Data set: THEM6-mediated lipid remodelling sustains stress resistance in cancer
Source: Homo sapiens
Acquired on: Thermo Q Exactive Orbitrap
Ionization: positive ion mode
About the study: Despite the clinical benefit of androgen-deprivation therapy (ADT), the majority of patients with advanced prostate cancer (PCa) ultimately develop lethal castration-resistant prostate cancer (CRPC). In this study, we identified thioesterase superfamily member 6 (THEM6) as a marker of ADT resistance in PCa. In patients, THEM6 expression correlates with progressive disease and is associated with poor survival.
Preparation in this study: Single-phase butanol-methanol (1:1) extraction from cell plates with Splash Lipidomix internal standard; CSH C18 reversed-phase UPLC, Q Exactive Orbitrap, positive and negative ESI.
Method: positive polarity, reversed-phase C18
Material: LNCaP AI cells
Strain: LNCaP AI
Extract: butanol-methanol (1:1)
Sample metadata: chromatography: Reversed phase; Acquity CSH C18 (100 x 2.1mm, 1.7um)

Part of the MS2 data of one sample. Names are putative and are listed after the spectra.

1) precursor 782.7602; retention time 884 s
[57.0704,26.8] C4H9+
[69.9203,15.0]
[71.0858,100.0] C5H11+
[85.1012,85.6] C6H13+
[91.1266,21.0]
[147.9542,19.6]
[258.8790,18.8]
[507.9103,20.1]
[509.4924,44.0] C33H65O3+
[523.4740,37.3]
[537.5231,80.5] C35H69O3+
[648.6603,26.3] C47H84+•
2) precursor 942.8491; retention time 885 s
[83.0852,13.4] C6H11+
[95.0860,15.1] C7H11+
[103.9830,10.0]
[284.1559,10.7] C22H20+•
[347.0247,12.6]
[364.2624,14.8] C25H34NO+
[603.5349,17.7] C39H71O4+
[617.5503,49.0] C40H73O4+
[629.5476,50.6]
[643.5683,100.0] C42H75O4+
[756.7021,14.5] C50H92O4+•
3) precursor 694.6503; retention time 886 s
[59.0496,8.4] C3H7O+
[69.9796,6.9]
[132.0207,7.4]
[136.0469,8.3]
[140.9682,7.6]
[147.1167,11.7] C11H15+
[158.8936,7.8]
[161.1326,16.4] C12H17+
[180.0789,7.7]
[311.9198,8.6]
[369.3522,100.0] C27H45+
[622.2014,9.2]
[644.5314,10.0]
[688.0382,9.5]
4) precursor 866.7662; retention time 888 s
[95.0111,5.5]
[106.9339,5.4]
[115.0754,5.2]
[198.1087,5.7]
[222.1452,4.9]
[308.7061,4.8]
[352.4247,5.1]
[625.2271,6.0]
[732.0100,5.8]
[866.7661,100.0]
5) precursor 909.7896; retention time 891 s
[67.0550,0.8] C5H7+
[73.9832,0.8]
[95.0858,0.9] C7H11+
[108.0222,1.1]
[165.0685,0.9]
[181.8287,0.9]
[577.5219,1.4] C37H69O4+
[589.4482,1.1]
[599.5067,4.4] C39H67O4+
[603.5384,1.6] C39H71O4+
[605.5522,5.1] C39H73O4+
[625.5212,4.8]
[627.5306,9.2] C39H72NaO4+
[631.5665,2.0]
[653.5536,4.9]
[891.4531,1.0]
[909.7890,100.0] C57H106NaO6+ precursor
6) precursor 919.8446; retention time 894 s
[76.0124,68.4]
[88.1120,100.0] C5H14N+
[180.1620,90.8]
[700.1746,98.4]
7) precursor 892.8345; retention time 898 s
[66.0534,22.1]
[88.1125,29.2]
[164.1572,22.6]
[165.9732,24.4]
[194.8753,29.5]
[248.7586,23.7]
[265.2349,29.9]
[401.0855,23.0]
[446.3503,29.9] C24H48NO6+
[565.5187,27.3] C36H69O4+
[577.5176,28.0] C37H69O4+
[591.5291,49.1]
[593.5506,94.2] C38H73O4+
[605.5488,100.0] C39H73O4+
[744.5032,30.6]
[886.3376,31.3]
8) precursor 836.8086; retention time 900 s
[69.0701,8.7] C5H9+
[71.0857,28.1] C5H11+
[81.0700,5.5] C6H9+
[83.0856,5.6] C6H11+
[85.1012,21.7] C6H13+
[97.1014,20.5] C7H13+
[111.1167,5.9] C8H15+
[112.8842,4.5]
[194.2372,5.1]
[235.2349,4.7]
[387.0352,5.4]
[438.9123,5.6]
[537.5253,10.9] C35H69O3+
[547.4103,5.7]
[551.4998,27.3]
[563.5406,100.0] C37H71O3+
[577.5195,7.9]
[685.0727,6.3]
9) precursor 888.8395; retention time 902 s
[69.0701,13.7]
[71.0856,8.9] C5H11+
[83.0856,31.0] C6H11+
[97.1013,33.6] C7H13+
[335.8412,8.0]
[393.9125,9.2]
[563.5428,9.4] C37H71O3+
[589.5560,100.0] C39H73O3+
[603.5342,15.1] C39H71O4+
[615.5695,9.1] C41H75O3+
[787.4921,8.7]
10) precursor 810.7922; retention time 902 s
[57.0339,15.9] C3H5O+
[57.0703,21.0] C4H9+
[71.0857,27.1] C5H11+
[85.1013,39.3] C6H13+
[537.5256,100.0] C35H69O3+
[551.5032,16.9]
11) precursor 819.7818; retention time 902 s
[57.0702,44.2] C4H9+
[59.0497,20.2] C3H7O+
[67.9236,19.0]
[71.0857,88.2] C5H11+
[85.1012,36.6] C6H13+
[366.7271,21.0]
[537.5162,31.0]
[563.5400,100.0] C37H71O3+
[577.5241,26.7]
[594.0614,23.5]
12) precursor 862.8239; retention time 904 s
[69.0699,19.5] C5H9+
[71.0858,43.8] C5H11+
[81.0703,6.4] C6H9+
[83.0857,23.3] C6H11+
[85.1013,45.9] C6H13+
[95.0858,8.4] C7H11+
[97.1011,21.9] C7H13+
[109.1018,5.6] C8H13+
[111.1166,6.0] C8H15+
[284.9019,5.3]
[550.7568,7.0]
[563.5402,100.0] C37H71O3+
[577.5175,29.3] C37H69O4+
[589.5548,75.8] C39H73O3+
[591.5703,21.3] C39H75O3+
[603.5339,9.8]
[630.7305,8.7]
13) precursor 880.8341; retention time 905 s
[83.0856,6.6] C6H11+
[88.1122,14.7]
[95.0857,7.1] C7H11+
[579.5352,100.0] C37H71O4+
[607.5667,54.7] C39H75O4+
14) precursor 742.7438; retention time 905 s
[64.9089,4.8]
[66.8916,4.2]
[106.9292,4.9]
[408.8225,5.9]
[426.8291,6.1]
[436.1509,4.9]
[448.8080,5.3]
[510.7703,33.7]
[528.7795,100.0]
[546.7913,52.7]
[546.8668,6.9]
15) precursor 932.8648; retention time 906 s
[84.9453,7.2]
[88.1121,100.0]
[517.1997,8.1]
[560.6990,10.8]
[605.5524,10.4] C39H73O4+
[631.5685,38.9] C41H75O4+
[633.5852,56.3] C41H77O4+
[659.5950,16.4] C43H79O4+
[742.0449,8.6]
[864.9047,9.9]
16) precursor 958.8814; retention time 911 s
[81.0700,6.5] C6H9+
[88.1125,4.4] C5H14N+
[95.0856,4.4] C7H11+
[97.1012,4.8] C7H13+
[135.1170,4.8] C10H15+
[265.2524,7.1] C18H33O+
[575.5031,5.5] C37H67O4+
[577.5134,4.2]
[603.5353,28.7] C39H71O4+
[605.5491,7.0] C39H73O4+
[631.5670,60.6] C41H75O4+
[633.5804,16.2] C41H77O4+
[657.5811,16.2] C43H77O4+
[659.5975,100.0] C43H79O4+
[685.6081,7.4]
[687.6218,6.2]
17) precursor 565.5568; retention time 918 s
[53.0195,4.3]
[57.0338,32.5] C3H5O+
[57.0703,70.6] C4H9+
[59.0914,4.1]
[71.0857,100.0] C5H11+
[83.0861,4.2] C6H11+
[85.1013,76.3] C6H13+
[99.1171,7.5] C7H15+
[107.9875,4.2]
[189.2122,4.5]
[229.1519,4.7]
[276.7695,4.9]
[455.6940,5.3]
[477.9048,4.9]
[565.5588,52.9] C37H73O3+ precursor
18) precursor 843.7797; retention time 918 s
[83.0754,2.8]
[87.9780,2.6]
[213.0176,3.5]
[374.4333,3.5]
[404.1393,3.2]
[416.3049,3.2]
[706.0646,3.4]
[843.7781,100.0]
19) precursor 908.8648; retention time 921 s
[88.1122,46.9]
[95.0858,6.1] C7H11+
[248.9896,4.5]
[267.2688,4.8] C18H35O+
[607.5665,100.0] C39H75O4+
[635.5925,5.7]
[682.0554,4.2]
20) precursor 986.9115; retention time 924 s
[81.0702,8.2] C6H9+
[88.1123,16.1]
[95.0855,9.4] C7H11+
[109.1015,8.8] C8H13+
[115.9973,7.3]
[214.0009,7.6]
[444.8272,9.1]
[539.1210,8.8]
[603.5312,44.7]
[631.5652,11.5] C41H75O4+
[659.5993,9.4] C43H79O4+
[687.6296,100.0] C45H83O4+
[725.4070,9.0]
21) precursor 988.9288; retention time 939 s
[75.9307,16.4]
[83.0661,20.5]
[130.8719,17.4]
[139.9640,19.6]
[219.8455,19.1]
[356.8705,18.8]
[468.1975,21.5]
[577.5189,32.8] C37H69O4+
[605.5485,35.8] C39H73O4+
[687.6274,31.6] C45H83O4+
[689.6409,100.0]
[715.6593,45.2] C47H87O4+
22) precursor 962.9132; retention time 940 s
[67.9815,16.5]
[95.0852,18.8] C7H11+
[102.0268,18.9]
[564.7047,21.5]
[570.5104,18.4] C34H68NO5+
[577.5191,84.1] C37H69O4+
[661.6094,35.9]
[663.6281,100.0] C43H83O4+
[689.6415,77.4]

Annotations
1 (782.7602): Likely formula C49H96O5 ([M+NH4]+, ion C49H100NO5+). Likely class: Glycerolipids.
2 (942.8491): Lipid: TG 57:4 (C60H108O6, [M+NH4]+).
3 (694.6503): Level 3: CE 20:2 | C47H80O2 | [M+NH4]+.
4 (866.7662): Not annotated.
5 (909.7896): Tentative composition C57H106NaO6+.
6 (919.8446): Ion formula C57H111N2O6+; adduct and structure open. This ion alone may not settle the call.
7 (892.8345): Ion formula C56H110NO6+; adduct and structure open. Likely class: Glycerolipids.
8 (836.8086): Likely formula C53H102O5 ([M+NH4]+, ion C53H106NO5+). Likely class: Glycerolipids.
9 (888.8395): C57H106O5, [M+NH4]+: TG O-54:3 or an isomer (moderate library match). (ether triacylglycerol)
10 (810.7922): Tentative composition C51H104NO5+.
11 (819.7818): Likely formula C53H102O5 ([M+H]+, ion C53H103O5+). Likely class: Glycerolipids.
12 (862.8239): Likely formula C55H104O5 ([M+NH4]+, ion C55H108NO5+). Likely class: Glycerolipids.
13 (880.8341): Ion formula C55H110NO6+; adduct and structure open. Likely class: Glycerolipids.
14 (742.7438): No annotation.
15 (932.8648): Ion formula C59H114NO6+; adduct and structure open. Likely class: Glycerolipids.
16 (958.8814): Level 3: TG 58:3 | C61H112O6 | [M+NH4]+.
17 (565.5568): Level 4: C37H73O3+.
18 (843.7797): Unknown.
19 (908.8648): Ion formula C57H114NO6+; adduct and structure open. Likely class: Glycerolipids.
20 (986.9115): Ion formula C63H120NO6+; adduct and structure open. Likely class: Glycerolipids.
21 (988.9288): Formula only (level 4): ion C63H122NO6+; adduct uncertain.
22 (962.9132): Lipid: TG 58:1 (C61H116O6, [M+NH4]+).
